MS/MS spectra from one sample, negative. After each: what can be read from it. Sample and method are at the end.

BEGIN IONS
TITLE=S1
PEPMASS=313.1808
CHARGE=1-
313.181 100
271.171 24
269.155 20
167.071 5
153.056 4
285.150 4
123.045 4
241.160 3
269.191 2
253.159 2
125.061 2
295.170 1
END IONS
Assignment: Composition C20H25O3-; not identified further.
Peak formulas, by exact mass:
123.045 = C7H7O2- loss of C13H18O
125.061 = C7H9O2- loss of C13H16O
153.056 = C8H9O3- loss of C12H16
167.071 = C9H11O3- loss of C11H14
241.160 = C17H21O- loss of C3H4O2
253.159 = C18H21O- loss of C2H4O2
269.155 = C18H21O2- loss of C2H4O
269.191 = C19H25O- loss of CO2
271.171 = C18H23O2- loss of C2H2O
285.150 = C18H21O3- loss of C2H4
295.170 = C20H23O2- loss of H2O
313.181 = C20H25O3- precursor

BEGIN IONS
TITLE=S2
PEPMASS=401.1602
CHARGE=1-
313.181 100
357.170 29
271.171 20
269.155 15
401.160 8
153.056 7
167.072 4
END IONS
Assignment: Composition C22H25O7-; not identified further.
Peak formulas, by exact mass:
153.056 = C8H9O3-
167.072 = C9H11O3-
269.155 = C18H21O2- loss of C4H4O5
271.171 = C18H23O2- loss of C4H2O5
313.181 = C20H25O3- loss of C2O4
357.170 = C21H25O5- loss of CO2
401.160 = C22H25O7- precursor

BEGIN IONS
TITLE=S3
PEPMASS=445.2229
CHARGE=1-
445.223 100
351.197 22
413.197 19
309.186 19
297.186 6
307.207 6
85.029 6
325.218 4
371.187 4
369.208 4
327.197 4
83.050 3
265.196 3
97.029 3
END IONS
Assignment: Composition C25H33O7-; not identified further.
Peak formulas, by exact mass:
83.050 = C5H7O-
85.029 = C4H5O2-
97.029 = C5H5O2-
265.196 = C20H25- loss of C5H8O7
297.186 = C20H25O2- loss of C5H8O5
307.207 = C22H27O- loss of C3H6O6
309.186 = C21H25O2- loss of C4H8O5
325.218 = C22H29O2- loss of C3H4O5
327.197 = C21H27O3- loss of C4H6O4
351.197 = C23H27O3- loss of C2H6O4
369.208 = C23H29O4- loss of C2H4O3
371.187 = C22H27O5- loss of C3H6O2
413.197 = C24H29O6- loss of CH4O
445.223 = C25H33O7- precursor

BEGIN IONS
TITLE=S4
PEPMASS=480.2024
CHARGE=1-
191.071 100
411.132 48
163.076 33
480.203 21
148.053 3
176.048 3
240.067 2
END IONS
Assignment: Best ion formula, uncertain: C27H30NO7-.
Peak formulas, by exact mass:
163.076 = C10H11O2-
191.071 = C11H11O3-
411.132 = C22H21NO7-•
480.203 = C27H30NO7- precursor

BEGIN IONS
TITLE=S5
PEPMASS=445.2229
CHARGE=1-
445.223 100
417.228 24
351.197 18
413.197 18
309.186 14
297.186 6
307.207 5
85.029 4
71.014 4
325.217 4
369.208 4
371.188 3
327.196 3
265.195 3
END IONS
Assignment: Composition C25H33O7-; not identified further.
Peak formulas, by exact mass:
71.014 = C3H3O2-
85.029 = C4H5O2-
265.195 = C20H25- loss of C5H8O7
297.186 = C20H25O2- loss of C5H8O5
307.207 = C22H27O- loss of C3H6O6
309.186 = C21H25O2- loss of C4H8O5
325.217 = C22H29O2- loss of C3H4O5
327.196 = C21H27O3- loss of C4H6O4
351.197 = C23H27O3- loss of C2H6O4
369.208 = C23H29O4- loss of C2H4O3
413.197 = C24H29O6- loss of CH4O
417.228 = C24H33O6- loss of CO
445.223 = C25H33O7- precursor

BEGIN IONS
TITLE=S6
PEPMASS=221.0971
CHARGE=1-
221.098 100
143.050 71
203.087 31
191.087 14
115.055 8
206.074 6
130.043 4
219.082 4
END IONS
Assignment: Composition C16H13O-; not identified further.
Peak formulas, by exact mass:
115.055 = C9H7- loss of C7H6O
143.050 = C10H7O- loss of C6H6
191.087 = C15H11- loss of CH2O
203.087 = C16H11- loss of H2O
221.098 = C16H13O- precursor

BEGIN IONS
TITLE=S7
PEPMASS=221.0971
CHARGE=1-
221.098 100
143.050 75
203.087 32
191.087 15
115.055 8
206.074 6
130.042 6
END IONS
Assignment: Composition C16H13O-; not identified further.
Peak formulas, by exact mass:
115.055 = C9H7- loss of C7H6O
143.050 = C10H7O- loss of C6H6
191.087 = C15H11- loss of CH2O
203.087 = C16H11- loss of H2O
221.098 = C16H13O- precursor

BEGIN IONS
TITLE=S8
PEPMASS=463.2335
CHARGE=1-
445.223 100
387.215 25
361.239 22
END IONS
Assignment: Likely formula C25H36O8 ([M-H]-, ion C25H35O8-).
Ranked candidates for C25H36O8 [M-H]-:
0.15 Erinacine G, CC(C)C(=O)CCC1(C)CCC2(C)C(CC=C3C(O)C4(O)COC5OC2C3C5(O)C4O)C1=O
0.85 other
Peak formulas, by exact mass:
361.239 = C22H33O4- loss of C3H2O4
445.223 = C25H33O7- loss of H2O
